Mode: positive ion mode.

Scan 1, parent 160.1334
dominant [over 60%]: 160.132 [C8H18NO2+ (precursor)]. major [25 to 60%]: 55.054 [C4H7+ loss of C4H11NO2],83.050 [C5H7O+ loss of C3H11NO],101.060 [C5H9O2+ loss of C3H9N]. minor [5 to 25%]: 59.049 [C3H7O+ loss of C5H11NO],60.080 [C3H10N+ loss of C5H8O2],68.982.
Annotation: The ion is C8H18NO2+. (p = 1.00). Eluted at 1.7 min.

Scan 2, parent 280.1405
dominant [over 60%]: 216.123 [C10H18NO4+ loss of CH2O2 + H2O],262.130 [C11H20NO6+ loss of H2O]. major [25 to 60%]: 244.117 [C11H18NO5+ loss of 2 H2O]. minor [5 to 25%]: 72.079,84.081 [C5H10N+ loss of C6H12O7],96.045 [C5H6NO+ loss of C6H16O6],97.029 [C5H5O2+ loss of C6H17NO5],109.026,114.090,118.085,127.040 [C6H7O3+ loss of C5H15NO4],130.085,138.057,143.058,154.084,161.065,164.929,177.995,182.902,186.909,196.096 [C10H14NO3+ loss of CH8O4],198.117,234.132 [C10H20NO5+ loss of CH2O2]. trace [up to 5%]: 114.051.
Annotation: Ion C11H22NO7+, likely [M+H]+ of C11H21NO7; structure open. Class: Carboxylic acids and derivatives. (p = 0.91). Eluted at 2.0 min.
Structure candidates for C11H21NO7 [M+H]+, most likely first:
- CC(C)C(NCC(=O)C(O)C(O)C(O)CO)C(=O)O: 10%
- N-(1-Deoxy-1-fructosyl)valine, CC(C)C(NCC1(O)OC(CO)C(O)C1O)C(=O)O: 8%
- N-(1-deoxy-fructopyranos-1-yl)-valine betaine, CC(C)C(NCC1(O)OCC(O)C(O)C1O)C(=O)O: 8%
- other: 74%

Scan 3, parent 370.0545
dominant [over 60%]: 158.044. major [25 to 60%]: 120.966. minor [5 to 25%]: 119.009,136.057,234.999,250.092 [C8H13N5NaO3+ loss of C2HO4P],274.826. trace [up to 5%]: 216.878,265.861,272.072,280.899.
Annotation: Neutral formula C10H14N5O7P ([M+Na]+); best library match adenosine 5'-monophosphate, SMILES Nc1ncnc2c1ncn2C1OC(COP(=O)(O)O)C(O)C1O. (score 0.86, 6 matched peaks). Eluted at 2.1 min.

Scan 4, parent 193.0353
dominant [over 60%]: 111.008 [C5H3O3+ loss of CH6O4],129.019 [C5H5O4+ loss of CH2O2 + H2O],139.003. major [25 to 60%]: 68.998 [C3HO2+ loss of C3H8O5]. minor [5 to 25%]: 87.006,115.002 [C4H3O4+ loss of C2H6O3],157.011. trace [up to 5%]: 140.005,147.027.
Annotation: C6H8O7, seen as [M+H]+. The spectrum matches Citric acid, O=C(O)CC(O)(CC(=O)O)C(=O)O (MSI level 2). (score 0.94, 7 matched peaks). Eluted at 2.4 min.

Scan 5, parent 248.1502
dominant [over 60%]: 85.028 [C4H5O2+ loss of C7H17NO3],103.039 [C4H7O3+ loss of C7H15NO2],248.150 [C11H22NO5+ (precursor)]. major [25 to 60%]: 189.076 [C8H13O5+ loss of C3H9N]. minor [5 to 25%]: 60.083,87.047,144.104,145.052,213.001,230.136. trace [up to 5%]: 69.033 [C4H5O+ loss of C7H17NO4],172.018.
Annotation: The ion is C11H22NO5+. Class: Fatty Acyls. (p = 1.00). Eluted at 2.4 min.

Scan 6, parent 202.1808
dominant [over 60%]: 102.091 [C5H12NO+ loss of C6H12O],202.181 [C11H24NO2+ (precursor)]. major [25 to 60%]: 62.060 [C2H8NO+ loss of C9H16O]. minor [5 to 25%]: 60.044,81.070 [C6H9+ loss of C5H15NO2],174.875. trace [up to 5%]: 84.080 [C5H10N+ tetrahydropyridinium (piperidine type)],85.065 [C5H9O+ loss of C6H15NO],146.119.
Annotation: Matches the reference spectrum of 4-Hydroxy-1-(2-hydroxyethyl)-2,2,6,6-tetramethylpiperidine. Formula C11H23NO2, ion [M+H]+, structure CC1(C)CC(O)CC(C)(C)N1CCO. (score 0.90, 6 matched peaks). Eluted at 2.5 min.

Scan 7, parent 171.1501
dominant [over 60%]: 58.065 [C3H8N+ loss of C6H11NO]. major [25 to 60%]: 171.150 [C9H19N2O+ (precursor)]. minor [5 to 25%]: 55.055 [C4H7+ loss of C5H12N2O],79.054 [C6H7+ loss of C3H12N2O],81.058,96.080 [C6H10N+ loss of C3H9NO],113.107 [C6H13N2+ loss of C3H6O],114.093,154.123 [C9H16NO+ loss of NH3]. trace [up to 5%]: 81.069 [C6H9+ loss of C3H10N2O],153.139 [C9H17N2+ loss of H2O].
Annotation: Ion C9H19N2O+, likely [M+H]+ of C9H18N2O; structure open. (p = 0.97). Eluted at 2.5 min.
Structure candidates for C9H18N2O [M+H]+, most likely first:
- CC1(C)CC(=NO)CC(C)(C)N1: 38%
- other: 62%

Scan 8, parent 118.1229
dominant [over 60%]: 86.097 [C5H12N+ loss of CH4O]. minor [5 to 25%]: 59.073,101.119,118.123 [C6H16NO+ (precursor)].
Annotation: The ion is C6H16NO+. (p = 1.00). Eluted at 2.5 min.
Structure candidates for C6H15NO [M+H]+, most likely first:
- N,N-diethylethanamine oxide, CC[N+]([O-])(CC)CC: 11%
- other: 89%

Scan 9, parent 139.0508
dominant [over 60%]: 121.040 [C6H5N2O+ loss of H2O]. minor [5 to 25%]: 80.948,93.044 [C5H5N2+ loss of CH2O2]. trace [up to 5%]: 68.997 [C3HO2+ loss of C3H6N2].
Annotation: Ion C6H7N2O2+, likely [M+H]+ of C6H6N2O2; structure open. (p = 0.97). Eluted at 2.6 min.
Structure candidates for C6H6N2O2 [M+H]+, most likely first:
- 2-aminonicotinic acid, Nc1ncccc1C(=O)O: 30%
- Urocanic acid, O=C(O)C=Cc1cnc[nH]1: 11%
- other: 59%

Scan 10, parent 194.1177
dominant [over 60%]: 135.044 [C8H7O2+ loss of C3H9N],194.119 [C11H16NO2+ (precursor)]. major [25 to 60%]: 58.066 [C3H8N+ loss of C8H8O2]. minor [5 to 25%]: 84.960,107.050,112.011,115.021,130.921,148.926,152.901,175.964. trace [up to 5%]: 104.958,168.892.
Annotation: The ion is C11H16NO2+. (p = 1.00). Eluted at 3.1 min.
Structure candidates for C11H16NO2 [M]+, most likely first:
- (4-carboxyphenyl)methyl-trimethylazanium, C[N+](C)(C)Cc1ccc(C(=O)O)cc1: 52%
- (3-carboxyphenyl)methyl-trimethylazanium, C[N+](C)(C)Cc1cccc(C(=O)O)c1: 5%
- other: 43%

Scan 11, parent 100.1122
dominant [over 60%]: 83.086 [C6H11+ loss of NH3]. major [25 to 60%]: 55.054 [C4H7+ loss of C2H7N],68.982. minor [5 to 25%]: 71.951,72.047,100.111 [C6H14N+ (precursor)].
Annotation: The ion is C6H14N+. Class: Organonitrogen compounds. (p = 1.00). Eluted at 3.5 min.

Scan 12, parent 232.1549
dominant [over 60%]: 85.028 [C4H5O2+ loss of C7H17NO2]. major [25 to 60%]: 232.154 [C11H22NO4+ (precursor)]. minor [5 to 25%]: 60.080 [C3H10N+ loss of C8H12O4],71.050 [C4H7O+ loss of C7H15NO3],125.905,144.104,173.080 [C8H13O4+ loss of C3H9N]. trace [up to 5%]: 84.957,136.931.
Annotation: C11H22NO4, seen as [M]+: CAR 4:0. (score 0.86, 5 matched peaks). Eluted at 4.1 min.

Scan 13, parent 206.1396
dominant [over 60%]: 76.075 [C3H10NO+ loss of C6H10O3],102.055 [C4H8NO2+ loss of C5H12O2]. major [25 to 60%]: 58.066 [C3H8N+ loss of C6H12O4],188.127 [C9H18NO3+ loss of H2O]. minor [5 to 25%]: 74.025 [C2H4NO2+ loss of C7H16O2],85.066 [C5H9O+ loss of C4H11NO3],87.042,102.032,103.074,126.010,126.093,130.122,136.932,141.937,162.894,164.918,170.118 [C9H16NO2+ loss of 2 H2O],172.985,206.140 [C9H20NO4+ (precursor)]. trace [up to 5%]: 188.153.
Annotation: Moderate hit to Dexpanthenol, CC(C)(CO)C(O)C(=O)NCCCO; C9H19NO4 as [M+H]+. The formula is firmer than the structure. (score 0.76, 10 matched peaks). Eluted at 4.8 min.

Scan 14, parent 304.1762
dominant [over 60%]: 125.061 [C7H9O2+ loss of C7H17NO4],227.092 [C11H15O5+ loss of C3H11NO]. major [25 to 60%]: 85.028 [C4H5O2+],143.069 [C7H11O3+ loss of C7H15NO3],304.175 [C14H26NO6+ (precursor)]. minor [5 to 25%]: 60.082 [C3H10N+],115.079,118.087 [C5H12NO2+ loss of C9H14O4],172.934,173.045 [C7H9O5+ loss of C7H17NO],196.878,203.075,206.910,215.867,219.880,234.930,240.871,245.103 [C11H17O6+ loss of C3H9N],250.867,250.907,253.911,255.899,260.120,266.921,268.875,268.912,271.909. trace [up to 5%]: 204.907,232.832.
Annotation: CAR 7:1;O2, C14H25NO6, [M+H]+; acylcarnitine by its class-specific fragments. Eluted at 5.1 min.

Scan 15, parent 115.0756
dominant [over 60%]: 69.070 [C5H9+ loss of CH2O2]. minor [5 to 25%]: 67.055 [C5H7+ loss of CH4O2],73.066 [C4H9O+ loss of C2H2O],97.065 [C6H9O+ loss of H2O].
Annotation: Ion C6H11O2+, likely [M+H]+ of C6H10O2; structure open. Class: Lactones. (p = 0.94). Eluted at 6.1 min.
Structure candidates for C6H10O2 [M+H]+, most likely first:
- Caprolactone, O=C1CCCCCO1: 38%
- 5-Hexanolide, CC1CCCC(=O)O1: 7%
- Gamma-Caprolactone, CCC1CCC(=O)O1: 5%
- other: 50%

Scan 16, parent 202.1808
dominant [over 60%]: 142.160 [C9H20N+ loss of C2H4O2],202.181 [C11H24NO2+ (precursor)]. major [25 to 60%]: 100.113 [C6H14N+ loss of C5H10O2]. minor [5 to 25%]: 58.064 [C3H8N+ loss of C8H16O2],86.096 [C5H12N+ loss of C6H12O2],134.942,152.978,187.095.
Annotation: Ion C11H24NO2+, likely [M+H]+ of C11H23NO2; structure open. Class: Carboxylic acids and derivatives. (p = 0.96). Eluted at 6.3 min.

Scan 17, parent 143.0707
dominant [over 60%]: 55.054 [C4H7+ loss of C3H4O3],73.064 [C4H9O+ loss of C3H2O2]. minor [5 to 25%]: 72.940,76.928,78.924,83.049 [C5H7O+ loss of C2H4O2],93.035,97.063,110.923,111.044 [C6H7O2+ loss of CH4O],116.976,117.948,118.920,143.074. trace [up to 5%]: 69.983,116.935.
Annotation: The ion is C7H11O3+. (p = 0.99). Eluted at 7.9 min.

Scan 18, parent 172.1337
dominant [over 60%]: 109.101 [C8H13+ loss of CH5NO2]. major [25 to 60%]: 55.055 [C4H7+ loss of C5H11NO2],57.033 [C3H5O+ loss of C6H13NO],67.055 [C5H7+ loss of C4H11NO2],91.067,107.085 [C8H11+ loss of CH7NO2],124.964,141.932,154.120,155.106 [C9H15O2+ loss of NH3]. minor [5 to 25%]: 69.070 [C5H9+ loss of C4H9NO2],69.983,81.068,83.083,84.958,87.043 [C4H7O2+ loss of C5H11N],91.053 [C7H7+ loss of C2H11NO2],95.047,95.086 [C7H11+ loss of C2H7NO2],100.072,105.069 [C8H9+ loss of CH9NO2],130.922,134.940,136.930,137.953,139.004,140.959,153.021,154.974,160.975. trace [up to 5%]: 71.046,94.945,110.017.
Annotation: The ion is C9H18NO2+. (p = 0.99). Eluted at 8.6 min.

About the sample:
Species: Mus musculus
Acquired on: 6545 Q-TOF LC/MS
This injection: latitude and longitude as deposited: 40.00 N, 83.02 W; treatment: sham; material: bronchoalveolar lavage fluid; extract: chloroform-methanol-water (1:3:1); health: ARDS (acute respiratory distress syndrome)
Title: Untargeted metabolomics of mice BALF (treatment of ARDS with EVs)
Keywords: BALF, Mouse, ARDS, Lung inflammation, Extracellular vesicles
